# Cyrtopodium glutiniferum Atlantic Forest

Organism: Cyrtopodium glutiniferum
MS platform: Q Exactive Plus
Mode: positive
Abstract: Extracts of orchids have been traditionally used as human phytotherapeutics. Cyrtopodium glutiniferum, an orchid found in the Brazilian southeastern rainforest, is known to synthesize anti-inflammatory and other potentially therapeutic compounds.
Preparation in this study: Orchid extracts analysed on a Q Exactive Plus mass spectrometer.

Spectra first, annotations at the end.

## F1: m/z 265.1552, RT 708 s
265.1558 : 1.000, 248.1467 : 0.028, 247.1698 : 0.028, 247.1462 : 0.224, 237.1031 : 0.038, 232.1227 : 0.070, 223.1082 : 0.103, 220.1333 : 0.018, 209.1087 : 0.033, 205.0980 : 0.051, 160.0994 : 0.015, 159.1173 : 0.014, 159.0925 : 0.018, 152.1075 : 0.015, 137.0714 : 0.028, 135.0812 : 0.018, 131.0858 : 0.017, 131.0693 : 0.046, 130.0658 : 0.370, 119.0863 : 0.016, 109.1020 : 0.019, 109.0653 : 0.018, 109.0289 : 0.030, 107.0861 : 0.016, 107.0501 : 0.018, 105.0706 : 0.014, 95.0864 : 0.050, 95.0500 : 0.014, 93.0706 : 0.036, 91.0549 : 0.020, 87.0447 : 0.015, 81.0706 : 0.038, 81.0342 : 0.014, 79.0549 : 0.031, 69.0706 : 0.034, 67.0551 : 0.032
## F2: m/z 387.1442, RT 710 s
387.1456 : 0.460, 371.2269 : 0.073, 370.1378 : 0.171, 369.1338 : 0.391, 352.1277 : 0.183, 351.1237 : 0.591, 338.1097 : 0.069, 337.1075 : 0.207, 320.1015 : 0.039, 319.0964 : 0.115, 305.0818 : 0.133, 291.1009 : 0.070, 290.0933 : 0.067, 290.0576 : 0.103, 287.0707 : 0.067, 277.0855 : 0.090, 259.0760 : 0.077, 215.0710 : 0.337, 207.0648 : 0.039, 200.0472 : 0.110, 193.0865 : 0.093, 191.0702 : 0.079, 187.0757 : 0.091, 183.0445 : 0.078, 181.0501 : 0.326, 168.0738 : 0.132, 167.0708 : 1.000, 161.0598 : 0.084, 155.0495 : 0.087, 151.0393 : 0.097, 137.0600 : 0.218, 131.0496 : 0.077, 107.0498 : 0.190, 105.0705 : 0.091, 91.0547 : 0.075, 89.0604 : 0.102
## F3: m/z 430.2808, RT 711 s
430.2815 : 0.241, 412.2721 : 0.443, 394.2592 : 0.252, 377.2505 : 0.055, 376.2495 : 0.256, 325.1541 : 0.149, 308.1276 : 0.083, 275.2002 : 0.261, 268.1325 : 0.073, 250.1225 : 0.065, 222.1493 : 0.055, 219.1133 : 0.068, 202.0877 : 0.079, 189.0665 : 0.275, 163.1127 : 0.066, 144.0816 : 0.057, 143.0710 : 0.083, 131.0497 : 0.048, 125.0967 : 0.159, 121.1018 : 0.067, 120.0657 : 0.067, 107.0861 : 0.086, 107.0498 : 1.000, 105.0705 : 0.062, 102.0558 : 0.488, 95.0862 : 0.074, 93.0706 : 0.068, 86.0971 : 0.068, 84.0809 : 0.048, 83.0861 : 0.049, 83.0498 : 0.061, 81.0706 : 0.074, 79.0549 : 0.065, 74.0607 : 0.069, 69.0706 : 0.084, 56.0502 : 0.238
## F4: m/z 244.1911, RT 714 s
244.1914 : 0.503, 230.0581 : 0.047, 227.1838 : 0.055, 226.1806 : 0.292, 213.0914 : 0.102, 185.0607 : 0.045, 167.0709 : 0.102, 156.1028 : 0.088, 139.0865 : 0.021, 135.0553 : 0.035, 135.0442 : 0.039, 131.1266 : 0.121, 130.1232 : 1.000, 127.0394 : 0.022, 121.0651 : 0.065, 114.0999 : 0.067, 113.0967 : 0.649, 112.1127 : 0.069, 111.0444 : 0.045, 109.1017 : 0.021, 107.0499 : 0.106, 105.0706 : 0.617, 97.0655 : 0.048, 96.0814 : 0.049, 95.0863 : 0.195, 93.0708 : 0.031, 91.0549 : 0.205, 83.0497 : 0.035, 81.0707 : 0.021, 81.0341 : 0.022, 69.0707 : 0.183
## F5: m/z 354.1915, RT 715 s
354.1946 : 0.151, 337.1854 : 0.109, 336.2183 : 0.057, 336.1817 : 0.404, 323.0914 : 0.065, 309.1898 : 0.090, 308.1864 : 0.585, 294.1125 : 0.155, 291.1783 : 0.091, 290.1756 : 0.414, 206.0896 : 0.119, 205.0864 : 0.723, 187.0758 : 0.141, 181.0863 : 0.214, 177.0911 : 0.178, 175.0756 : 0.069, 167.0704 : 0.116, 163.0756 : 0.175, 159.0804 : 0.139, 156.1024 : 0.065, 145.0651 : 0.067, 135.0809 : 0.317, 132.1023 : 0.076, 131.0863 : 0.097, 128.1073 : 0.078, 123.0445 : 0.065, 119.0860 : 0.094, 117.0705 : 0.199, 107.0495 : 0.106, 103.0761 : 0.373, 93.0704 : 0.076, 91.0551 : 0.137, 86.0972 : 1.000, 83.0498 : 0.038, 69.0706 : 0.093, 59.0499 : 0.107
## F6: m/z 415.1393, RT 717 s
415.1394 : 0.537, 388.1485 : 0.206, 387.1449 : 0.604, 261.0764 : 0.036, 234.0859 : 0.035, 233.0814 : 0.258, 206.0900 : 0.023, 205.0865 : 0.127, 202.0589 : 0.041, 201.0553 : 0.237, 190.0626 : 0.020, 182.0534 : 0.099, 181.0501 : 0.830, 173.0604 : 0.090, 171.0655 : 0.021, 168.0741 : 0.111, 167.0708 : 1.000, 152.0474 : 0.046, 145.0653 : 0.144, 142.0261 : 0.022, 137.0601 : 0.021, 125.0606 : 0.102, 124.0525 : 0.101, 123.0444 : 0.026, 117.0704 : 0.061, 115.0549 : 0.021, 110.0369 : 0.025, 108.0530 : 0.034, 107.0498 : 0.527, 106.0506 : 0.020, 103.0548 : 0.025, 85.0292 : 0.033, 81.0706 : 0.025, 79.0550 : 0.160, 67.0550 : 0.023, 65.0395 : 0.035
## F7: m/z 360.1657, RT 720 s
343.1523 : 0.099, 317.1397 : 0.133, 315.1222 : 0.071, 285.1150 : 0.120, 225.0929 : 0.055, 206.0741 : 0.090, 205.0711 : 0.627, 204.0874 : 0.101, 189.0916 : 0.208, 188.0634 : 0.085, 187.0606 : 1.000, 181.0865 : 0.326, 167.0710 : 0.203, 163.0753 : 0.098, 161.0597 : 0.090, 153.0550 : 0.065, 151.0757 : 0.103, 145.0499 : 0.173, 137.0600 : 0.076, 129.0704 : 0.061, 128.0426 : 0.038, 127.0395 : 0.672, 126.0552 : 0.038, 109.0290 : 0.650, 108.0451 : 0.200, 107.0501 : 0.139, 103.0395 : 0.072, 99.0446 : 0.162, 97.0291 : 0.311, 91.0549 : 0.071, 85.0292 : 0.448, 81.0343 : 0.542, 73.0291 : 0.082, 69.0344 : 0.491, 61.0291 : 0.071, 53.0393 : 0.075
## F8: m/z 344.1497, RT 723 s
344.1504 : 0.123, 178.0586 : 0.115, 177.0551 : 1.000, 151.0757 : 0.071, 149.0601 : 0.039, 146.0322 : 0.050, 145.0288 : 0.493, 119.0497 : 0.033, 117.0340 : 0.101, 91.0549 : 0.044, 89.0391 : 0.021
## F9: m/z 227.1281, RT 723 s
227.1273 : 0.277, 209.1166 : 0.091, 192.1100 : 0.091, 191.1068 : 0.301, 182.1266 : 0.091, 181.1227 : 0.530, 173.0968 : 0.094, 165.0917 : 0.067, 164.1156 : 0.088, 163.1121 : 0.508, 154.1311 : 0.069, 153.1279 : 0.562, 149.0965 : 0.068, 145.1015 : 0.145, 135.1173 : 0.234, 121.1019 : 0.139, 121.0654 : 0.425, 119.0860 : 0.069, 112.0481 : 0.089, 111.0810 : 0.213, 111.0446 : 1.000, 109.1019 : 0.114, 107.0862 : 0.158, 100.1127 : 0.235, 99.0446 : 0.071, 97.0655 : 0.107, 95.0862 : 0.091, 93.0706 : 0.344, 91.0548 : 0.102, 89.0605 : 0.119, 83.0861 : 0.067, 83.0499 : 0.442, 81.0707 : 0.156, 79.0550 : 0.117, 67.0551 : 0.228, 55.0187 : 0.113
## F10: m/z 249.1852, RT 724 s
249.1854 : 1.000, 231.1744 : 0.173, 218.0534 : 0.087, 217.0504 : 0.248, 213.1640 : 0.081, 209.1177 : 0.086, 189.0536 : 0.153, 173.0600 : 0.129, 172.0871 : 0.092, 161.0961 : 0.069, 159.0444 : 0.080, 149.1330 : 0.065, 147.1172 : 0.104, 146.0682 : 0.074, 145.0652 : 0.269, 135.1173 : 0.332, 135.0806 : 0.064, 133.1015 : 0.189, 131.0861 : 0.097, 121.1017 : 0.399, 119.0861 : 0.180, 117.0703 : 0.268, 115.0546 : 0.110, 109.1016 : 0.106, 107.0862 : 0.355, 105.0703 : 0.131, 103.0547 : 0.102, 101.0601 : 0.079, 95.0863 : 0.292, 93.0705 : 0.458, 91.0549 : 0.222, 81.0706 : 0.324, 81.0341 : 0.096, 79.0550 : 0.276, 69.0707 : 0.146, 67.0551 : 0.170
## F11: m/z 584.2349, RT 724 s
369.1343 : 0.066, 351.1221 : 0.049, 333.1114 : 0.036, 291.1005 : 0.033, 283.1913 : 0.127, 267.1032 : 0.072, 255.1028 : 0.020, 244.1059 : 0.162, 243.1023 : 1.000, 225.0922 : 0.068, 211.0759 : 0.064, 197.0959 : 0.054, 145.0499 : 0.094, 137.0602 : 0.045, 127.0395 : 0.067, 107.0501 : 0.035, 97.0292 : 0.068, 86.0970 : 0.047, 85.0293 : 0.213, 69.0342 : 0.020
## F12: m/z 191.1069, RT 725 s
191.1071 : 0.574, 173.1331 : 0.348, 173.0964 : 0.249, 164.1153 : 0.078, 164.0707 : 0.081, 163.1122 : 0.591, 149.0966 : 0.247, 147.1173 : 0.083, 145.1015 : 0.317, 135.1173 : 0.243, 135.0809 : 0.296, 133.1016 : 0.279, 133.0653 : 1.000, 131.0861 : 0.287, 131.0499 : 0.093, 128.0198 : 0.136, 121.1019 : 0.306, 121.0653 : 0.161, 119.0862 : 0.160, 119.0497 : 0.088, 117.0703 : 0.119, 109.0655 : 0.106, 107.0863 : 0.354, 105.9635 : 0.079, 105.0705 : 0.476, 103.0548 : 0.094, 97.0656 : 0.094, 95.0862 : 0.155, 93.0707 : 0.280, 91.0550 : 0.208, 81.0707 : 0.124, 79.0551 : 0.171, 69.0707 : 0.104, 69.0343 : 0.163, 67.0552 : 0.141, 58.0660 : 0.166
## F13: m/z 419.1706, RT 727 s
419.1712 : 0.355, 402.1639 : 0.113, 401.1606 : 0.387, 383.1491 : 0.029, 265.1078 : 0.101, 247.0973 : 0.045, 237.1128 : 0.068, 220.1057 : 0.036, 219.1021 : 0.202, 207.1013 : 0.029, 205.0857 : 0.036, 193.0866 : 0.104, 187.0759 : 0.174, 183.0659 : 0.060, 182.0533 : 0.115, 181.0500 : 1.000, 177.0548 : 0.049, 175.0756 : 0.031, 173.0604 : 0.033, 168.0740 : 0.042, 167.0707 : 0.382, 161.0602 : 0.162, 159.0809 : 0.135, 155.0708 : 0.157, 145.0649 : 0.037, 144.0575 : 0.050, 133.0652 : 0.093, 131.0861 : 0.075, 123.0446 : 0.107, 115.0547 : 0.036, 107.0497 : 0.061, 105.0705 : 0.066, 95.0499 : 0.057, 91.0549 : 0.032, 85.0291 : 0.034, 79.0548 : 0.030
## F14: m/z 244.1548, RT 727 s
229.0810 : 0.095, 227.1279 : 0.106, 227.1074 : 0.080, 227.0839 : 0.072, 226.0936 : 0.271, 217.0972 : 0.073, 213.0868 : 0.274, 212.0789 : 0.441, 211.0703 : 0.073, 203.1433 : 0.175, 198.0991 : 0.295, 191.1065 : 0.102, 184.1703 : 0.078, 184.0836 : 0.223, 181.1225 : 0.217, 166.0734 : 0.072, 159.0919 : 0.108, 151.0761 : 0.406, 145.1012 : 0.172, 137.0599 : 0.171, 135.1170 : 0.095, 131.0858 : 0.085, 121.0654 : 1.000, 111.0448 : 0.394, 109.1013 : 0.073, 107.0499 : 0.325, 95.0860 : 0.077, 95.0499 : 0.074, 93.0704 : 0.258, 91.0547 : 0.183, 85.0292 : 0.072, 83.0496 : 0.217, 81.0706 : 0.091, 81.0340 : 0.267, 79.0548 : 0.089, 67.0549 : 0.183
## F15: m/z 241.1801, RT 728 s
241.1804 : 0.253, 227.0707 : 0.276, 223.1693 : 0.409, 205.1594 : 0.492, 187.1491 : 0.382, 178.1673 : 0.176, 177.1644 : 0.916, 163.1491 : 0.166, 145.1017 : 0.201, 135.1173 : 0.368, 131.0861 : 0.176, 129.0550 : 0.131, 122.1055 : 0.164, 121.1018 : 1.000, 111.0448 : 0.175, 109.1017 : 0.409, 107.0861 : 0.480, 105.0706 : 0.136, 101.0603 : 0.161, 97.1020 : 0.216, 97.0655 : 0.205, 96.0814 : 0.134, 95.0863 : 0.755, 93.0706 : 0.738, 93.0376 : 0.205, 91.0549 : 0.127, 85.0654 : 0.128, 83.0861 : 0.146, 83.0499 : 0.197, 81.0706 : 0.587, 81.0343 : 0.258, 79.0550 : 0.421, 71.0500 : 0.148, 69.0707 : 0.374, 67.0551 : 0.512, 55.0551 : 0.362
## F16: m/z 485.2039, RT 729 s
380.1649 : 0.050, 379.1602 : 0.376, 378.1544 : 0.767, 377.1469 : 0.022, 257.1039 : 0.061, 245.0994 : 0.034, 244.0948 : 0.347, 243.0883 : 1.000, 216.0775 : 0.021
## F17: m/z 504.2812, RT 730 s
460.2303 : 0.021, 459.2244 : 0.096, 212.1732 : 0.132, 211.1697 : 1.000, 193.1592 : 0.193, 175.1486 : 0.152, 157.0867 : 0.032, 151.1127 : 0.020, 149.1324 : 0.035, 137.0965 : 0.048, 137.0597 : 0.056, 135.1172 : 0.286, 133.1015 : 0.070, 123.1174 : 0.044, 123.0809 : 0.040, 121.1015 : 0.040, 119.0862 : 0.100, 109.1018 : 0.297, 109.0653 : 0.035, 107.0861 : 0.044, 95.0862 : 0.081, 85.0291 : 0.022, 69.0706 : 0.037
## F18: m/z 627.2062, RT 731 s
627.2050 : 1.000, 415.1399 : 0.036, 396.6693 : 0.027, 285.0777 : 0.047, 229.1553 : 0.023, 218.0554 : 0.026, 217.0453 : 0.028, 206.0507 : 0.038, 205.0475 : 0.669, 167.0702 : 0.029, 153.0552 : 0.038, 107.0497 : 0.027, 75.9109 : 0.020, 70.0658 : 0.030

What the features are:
F1 (265.1552): The ion is C14H21N2O3+.
Peak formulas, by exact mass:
m/z 67.0551 C5H7+
m/z 69.0706 C5H9+
m/z 79.0549 C6H7+
m/z 81.0706 C6H9+
m/z 87.0447 C4H7O2+
m/z 91.0549 C7H7+
m/z 93.0706 C7H9+
m/z 95.0864 C7H11+
m/z 107.0501 C7H7O+
m/z 107.0861 C8H11+
m/z 109.0289 C6H5O2+
m/z 109.0653 C7H9O+
m/z 109.1020 C8H13+
m/z 119.0863 C9H11+
m/z 130.0658 C9H8N+
m/z 131.0858 C10H11+
m/z 135.0812 C9H11O+
m/z 137.0714 C7H9N2O+
m/z 152.1075 C9H14NO+
m/z 159.0925 C10H11N2+
m/z 205.0980 C11H13N2O2+ loss of C3H8O
m/z 223.1082 C11H15N2O3+ loss of C3H6
m/z 232.1227 C13H16N2O2+•
m/z 247.1462 C14H19N2O2+ loss of H2O
m/z 265.1558 C14H21N2O3+ precursor
F2 (387.1442): Ion C21H23O7+, likely [M+H]+ of C21H22O7; structure open.
Peak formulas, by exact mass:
m/z 89.0604 C4H9O2+
m/z 91.0547 C7H7+
m/z 105.0705 C8H9+
m/z 107.0498 C7H7O+
m/z 131.0496 C9H7O+
m/z 137.0600 C8H9O2+
m/z 151.0393 C8H7O3+
m/z 155.0495 C11H7O+
m/z 161.0598 C10H9O2+
m/z 167.0708 C9H11O3+
m/z 181.0501 C9H9O4+
m/z 183.0445 C12H7O2+
m/z 187.0757 C12H11O2+
m/z 193.0865 C11H13O3+
m/z 200.0472 C12H8O3+•
m/z 215.0710 C13H11O3+
m/z 259.0760 C18H11O2+
m/z 305.0818 C19H13O4+ loss of C2H10O3
m/z 351.1237 C21H19O5+ loss of 2 H2O
m/z 387.1456 C21H23O7+ precursor
F3 (430.2808): Ion C22H40NO7+, likely [M+H]+ of C22H39NO7; structure open.
Peak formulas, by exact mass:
m/z 56.0502 C3H6N+
m/z 69.0706 C5H9+
m/z 74.0607 C3H8NO+
m/z 79.0549 C6H7+
m/z 81.0706 C6H9+
m/z 83.0498 C5H7O+
m/z 83.0861 C6H11+
m/z 84.0809 C5H10N+
m/z 86.0971 C5H12N+
m/z 93.0706 C7H9+
m/z 95.0862 C7H11+
m/z 102.0558 C4H8NO2+
m/z 105.0705 C8H9+
m/z 107.0498 C7H7O+
m/z 107.0861 C8H11+
m/z 120.0657 C4H10NO3+
m/z 121.1018 C9H13+
m/z 125.0967 C8H13O+
m/z 131.0497 C9H7O+
m/z 143.0710 C7H11O3+
m/z 144.0816 C10H10N+
m/z 163.1127 C11H15O+
m/z 202.0877 C12H12NO2+
m/z 222.1493 C13H20NO2+
m/z 376.2495 C22H34NO4+ loss of 3 H2O
m/z 412.2721 C22H38NO6+ loss of H2O
m/z 430.2815 C22H40NO7+ precursor
F4 (244.1911): Ion C13H26NO3+, likely [M+H]+ of C13H25NO3; structure open.
Peak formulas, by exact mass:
m/z 69.0707 C5H9+
m/z 91.0549 C7H7+
m/z 95.0863 C7H11+
m/z 96.0814 C6H10N+
m/z 97.0655 C6H9O+
m/z 105.0706 C8H9+
m/z 107.0499 C7H7O+
m/z 111.0444 C6H7O2+
m/z 112.1127 C7H14N+
m/z 113.0967 C7H13O+
m/z 121.0651 C8H9O+
m/z 130.1232 C7H16NO+
m/z 156.1028 C8H14NO2+ loss of C5H12O
m/z 226.1806 C13H24NO2+ loss of H2O
m/z 244.1914 C13H26NO3+ precursor
Candidates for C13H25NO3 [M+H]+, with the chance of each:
6-hydroxy-N-(6-oxoheptyl)hexanamide, CC(=O)CCCCCNC(=O)CCCCCO, p=0.26
something else, p=0.74
F5 (354.1915): Ion C18H28NO6+, likely [M+H]+ of C18H27NO6; structure open.
Peak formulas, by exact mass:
m/z 59.0499 C3H7O+
m/z 69.0706 C5H9+
m/z 86.0972 C5H12N+
m/z 91.0551 C7H7+
m/z 93.0704 C7H9+
m/z 103.0761 C5H11O2+
m/z 107.0495 C7H7O+
m/z 117.0705 C9H9+
m/z 119.0860 C9H11+
m/z 123.0445 C7H7O2+
m/z 128.1073 C7H14NO+
m/z 131.0863 C10H11+
m/z 132.1023 C6H14NO2+
m/z 135.0809 C9H11O+
m/z 145.0651 C10H9O+
m/z 156.1024 C8H14NO2+
m/z 159.0804 C11H11O+
m/z 163.0756 C10H11O2+
m/z 167.0704 C9H11O3+
m/z 175.0756 C11H11O2+
m/z 177.0911 C11H13O2+
m/z 181.0863 C10H13O3+
m/z 187.0758 C12H11O2+
m/z 205.0864 C12H13O3+
m/z 308.1864 C17H26NO4+ loss of CH2O2
m/z 336.1817 C18H26NO5+ loss of H2O
m/z 354.1946 C18H28NO6+ precursor
Candidates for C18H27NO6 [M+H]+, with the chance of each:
CCC(C)C(NC(=O)CC1CCC(=O)C1CC=CCC(=O)O)C(=O)O, p=0.47
something else, p=0.53
F6 (415.1393): The ion is C22H23O8+.
Peak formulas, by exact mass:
m/z 79.0550 C6H7+
m/z 107.0498 C7H7O+
m/z 117.0704 C9H9+
m/z 124.0525 C7H8O2+•
m/z 125.0606 C7H9O2+
m/z 145.0653 C10H9O+
m/z 167.0708 C9H11O3+
m/z 173.0604 C11H9O2+
m/z 181.0501 C9H9O4+
m/z 201.0553 C12H9O3+
m/z 205.0865 C12H13O3+
m/z 233.0814 C13H13O4+
m/z 387.1449 C21H23O7+ loss of CO
m/z 415.1394 C22H23O8+ precursor
F7 (360.1657): The ion is C16H26NO8+.
Peak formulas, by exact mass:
m/z 53.0393 C4H5+
m/z 61.0291 C2H5O2+
m/z 69.0344 C4H5O+
m/z 73.0291 C3H5O2+
m/z 81.0343 C5H5O+
m/z 85.0292 C4H5O2+
m/z 91.0549 C7H7+
m/z 97.0291 C5H5O2+
m/z 99.0446 C5H7O2+
m/z 103.0395 C4H7O3+
m/z 107.0501 C7H7O+
m/z 109.0290 C6H5O2+
m/z 127.0395 C6H7O3+
m/z 129.0704 C10H9+
m/z 137.0600 C8H9O2+
m/z 145.0499 C6H9O4+
m/z 151.0757 C9H11O2+
m/z 153.0550 C8H9O3+
m/z 161.0597 C10H9O2+
m/z 163.0753 C10H11O2+
m/z 167.0710 C9H11O3+
m/z 181.0865 C10H13O3+
m/z 187.0606 C8H11O5+
m/z 189.0916 C12H13O2+
m/z 204.0874 C8H14NO5+
m/z 205.0711 C8H13O6+
m/z 225.0929 C15H13O2+
F8 (344.1497): Level 2: n-feruloyl-3-methoxytyramine | C19H21NO5 | [M+H]+ | COc1cc(C=CC(O)=NCCc2ccc(O)c(OC)c2)ccc1O A positional isomer or stereoisomer could give the same spectrum.
Peak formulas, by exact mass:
m/z 117.0340 C8H5O+
m/z 119.0497 C8H7O+
m/z 145.0288 C9H5O2+
m/z 149.0601 C9H9O2+
m/z 151.0757 C9H11O2+
m/z 177.0551 C10H9O3+
m/z 344.1504 C19H22NO5+ precursor
F9 (227.1281): The ion is C12H19O4+. May be an in-source fragment.
Peak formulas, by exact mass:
m/z 55.0187 C3H3O+
m/z 67.0551 C5H7+
m/z 79.0550 C6H7+
m/z 81.0707 C6H9+
m/z 83.0499 C5H7O+
m/z 83.0861 C6H11+
m/z 89.0605 C4H9O2+
m/z 91.0548 C7H7+
m/z 93.0706 C7H9+
m/z 95.0862 C7H11+
m/z 97.0655 C6H9O+
m/z 99.0446 C5H7O2+
m/z 107.0862 C8H11+
m/z 109.1019 C8H13+
m/z 111.0446 C6H7O2+
m/z 111.0810 C7H11O+
m/z 119.0860 C9H11+
m/z 121.0654 C8H9O+
m/z 121.1019 C9H13+
m/z 135.1173 C10H15+ loss of C2H4O4
m/z 145.1015 C11H13+ loss of CH6O4
m/z 149.0965 C10H13O+ loss of C2H6O3
m/z 153.1279 C10H17O+ loss of C2H2O3
m/z 163.1121 C11H15O+ loss of CH2O2 + H2O
m/z 165.0917 C10H13O2+ loss of C2H6O2
m/z 173.0968 C12H13O+ loss of 3 H2O
m/z 181.1227 C11H17O2+ loss of CH2O2
m/z 191.1068 C12H15O2+ loss of 2 H2O
m/z 227.1273 C12H19O4+ precursor
F10 (249.1852): The ion is C16H25O2+.
Peak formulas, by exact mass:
m/z 67.0551 C5H7+
m/z 69.0707 C5H9+
m/z 79.0550 C6H7+
m/z 81.0341 C5H5O+
m/z 81.0706 C6H9+
m/z 91.0549 C7H7+
m/z 93.0705 C7H9+
m/z 95.0863 C7H11+
m/z 101.0601 C5H9O2+
m/z 103.0547 C8H7+
m/z 105.0703 C8H9+
m/z 107.0862 C8H11+
m/z 109.1016 C8H13+
m/z 115.0546 C9H7+
m/z 117.0703 C9H9+
m/z 119.0861 C9H11+
m/z 121.1017 C9H13+
m/z 131.0861 C10H11+
m/z 133.1015 C10H13+
m/z 135.0806 C9H11O+
m/z 135.1173 C10H15+
m/z 147.1172 C11H15+
m/z 149.1330 C11H17+
m/z 161.0961 C11H13O+ loss of C5H12O
m/z 213.1640 C16H21+ loss of 2 H2O
m/z 249.1854 C16H25O2+ precursor
F11 (584.2349): Ion C27H38NO13+, likely [M+NH4]+ of C27H34O13; structure open.
Peak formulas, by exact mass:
m/z 85.0293 C4H5O2+
m/z 97.0292 C5H5O2+
m/z 127.0395 C6H7O3+
m/z 137.0602 C8H9O2+
m/z 145.0499 C6H9O4+
m/z 211.0759 C14H11O2+
m/z 225.0922 C15H13O2+
m/z 243.1023 C15H15O3+
m/z 267.1032 C17H15O3+
m/z 283.1913 C16H27O4+
F12 (191.1069): The ion is C12H15O2+. Co-elutes with F9, which gives this ion as a fragment: possibly formed in the source.
Peak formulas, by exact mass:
m/z 67.0552 C5H7+
m/z 69.0343 C4H5O+
m/z 69.0707 C5H9+
m/z 79.0551 C6H7+
m/z 81.0707 C6H9+
m/z 91.0550 C7H7+
m/z 93.0707 C7H9+ loss of C5H6O2
m/z 95.0862 C7H11+ loss of C5H4O2
m/z 97.0656 C6H9O+ loss of C6H6O
m/z 103.0548 C8H7+ loss of C4H8O2
m/z 105.0705 C8H9+ loss of C4H6O2
m/z 107.0863 C8H11+ loss of C4H4O2
m/z 109.0655 C7H9O+ loss of C5H6O
m/z 117.0703 C9H9+ loss of C3H6O2
m/z 119.0497 C8H7O+ loss of C4H8O
m/z 119.0862 C9H11+ loss of C3H4O2
m/z 121.0653 C8H9O+ loss of C4H6O
m/z 121.1019 C9H13+ loss of C3H2O2
m/z 131.0499 C9H7O+ loss of C3H8O
m/z 131.0861 C10H11+ loss of C2H4O2
m/z 133.0653 C9H9O+ loss of C3H6O
m/z 133.1016 C10H13+ loss of C2H2O2
m/z 135.0809 C9H11O+ loss of C3H4O
m/z 135.1173 C10H15+ loss of C2O2
m/z 145.1015 C11H13+ loss of CH2O2
m/z 147.1173 C11H15+ loss of CO2
m/z 149.0966 C10H13O+ loss of C2H2O
m/z 163.1122 C11H15O+ loss of CO
m/z 173.0964 C12H13O+ loss of H2O
m/z 191.1071 C12H15O2+ precursor
F13 (419.1706): Ion C22H27O8+, likely [M+H]+ of C22H26O8; structure open.
Peak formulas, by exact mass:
m/z 95.0499 C6H7O+
m/z 105.0705 C8H9+
m/z 107.0497 C7H7O+
m/z 123.0446 C7H7O2+
m/z 131.0861 C10H11+
m/z 133.0652 C9H9O+
m/z 155.0708 C8H11O3+
m/z 159.0809 C11H11O+
m/z 161.0602 C10H9O2+
m/z 167.0707 C9H11O3+
m/z 177.0548 C10H9O3+
m/z 181.0500 C9H9O4+
m/z 183.0659 C9H11O4+
m/z 187.0759 C12H11O2+
m/z 193.0866 C11H13O3+
m/z 219.1021 C13H15O3+
m/z 237.1128 C13H17O4+
m/z 247.0973 C14H15O4+
m/z 265.1078 C14H17O5+
m/z 401.1606 C22H25O7+ loss of H2O
m/z 419.1712 C22H27O8+ precursor
Candidates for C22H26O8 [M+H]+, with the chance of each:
syringaresinol, COc1cc(C2OCC3C(c4cc(OC)c(O)c(OC)c4)OCC23)cc(OC)c1O, p=0.11
COc1cc(C(=O)C2COC(c3cc(OC)c(O)c(OC)c3)C2C)cc(OC)c1O (in silico), p=0.05
something else, p=0.84
F14 (244.1548): The ion is C12H22NO4+.
Peak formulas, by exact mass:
m/z 67.0549 C5H7+
m/z 79.0548 C6H7+
m/z 81.0340 C5H5O+
m/z 81.0706 C6H9+
m/z 83.0496 C5H7O+
m/z 85.0292 C4H5O2+
m/z 91.0547 C7H7+
m/z 93.0704 C7H9+
m/z 95.0499 C6H7O+
m/z 95.0860 C7H11+
m/z 107.0499 C7H7O+
m/z 109.1013 C8H13+
m/z 111.0448 C6H7O2+
m/z 121.0654 C8H9O+
m/z 131.0858 C10H11+
m/z 135.1170 C10H15+
m/z 145.1012 C11H13+ loss of CH9NO4
m/z 151.0761 C9H11O2+ loss of C3H11NO2
m/z 181.1225 C11H17O2+ loss of CH5NO2
F15 (241.1801): The ion is C14H25O3+.
Peak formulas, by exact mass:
m/z 55.0551 C4H7+
m/z 67.0551 C5H7+
m/z 69.0707 C5H9+
m/z 71.0500 C4H7O+
m/z 79.0550 C6H7+
m/z 81.0343 C5H5O+
m/z 81.0706 C6H9+
m/z 83.0499 C5H7O+
m/z 83.0861 C6H11+
m/z 85.0654 C5H9O+
m/z 91.0549 C7H7+
m/z 93.0706 C7H9+
m/z 95.0863 C7H11+
m/z 97.0655 C6H9O+
m/z 97.1020 C7H13+
m/z 101.0603 C5H9O2+
m/z 105.0706 C8H9+
m/z 107.0861 C8H11+
m/z 109.1017 C8H13+
m/z 111.0448 C6H7O2+
m/z 121.1018 C9H13+
m/z 129.0550 C6H9O3+
m/z 131.0861 C10H11+
m/z 135.1173 C10H15+
m/z 145.1017 C11H13+ loss of C3H12O3
m/z 163.1491 C12H19+ loss of C2H6O3
m/z 177.1644 C13H21+ loss of CH2O2 + H2O
m/z 187.1491 C14H19+ loss of 3 H2O
m/z 205.1594 C14H21O+ loss of 2 H2O
m/z 241.1804 C14H25O3+ precursor
F16 (485.2039): No annotation.
F17 (504.2812): Ion C24H42NO10+, likely [M+NH4]+ of C24H38O10; structure open.
Peak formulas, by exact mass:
m/z 95.0862 C7H11+
m/z 107.0861 C8H11+
m/z 109.1018 C8H13+
m/z 119.0862 C9H11+
m/z 121.1015 C9H13+
m/z 123.0809 C8H11O+
m/z 123.1174 C9H15+
m/z 133.1015 C10H13+
m/z 135.1172 C10H15+
m/z 137.0597 C8H9O2+
m/z 137.0965 C9H13O+
m/z 175.1486 C13H19+
m/z 193.1592 C13H21O+
m/z 211.1697 C13H23O2+
m/z 459.2244 C22H35O10+ loss of C2H7N
F18 (627.2062): No annotation.
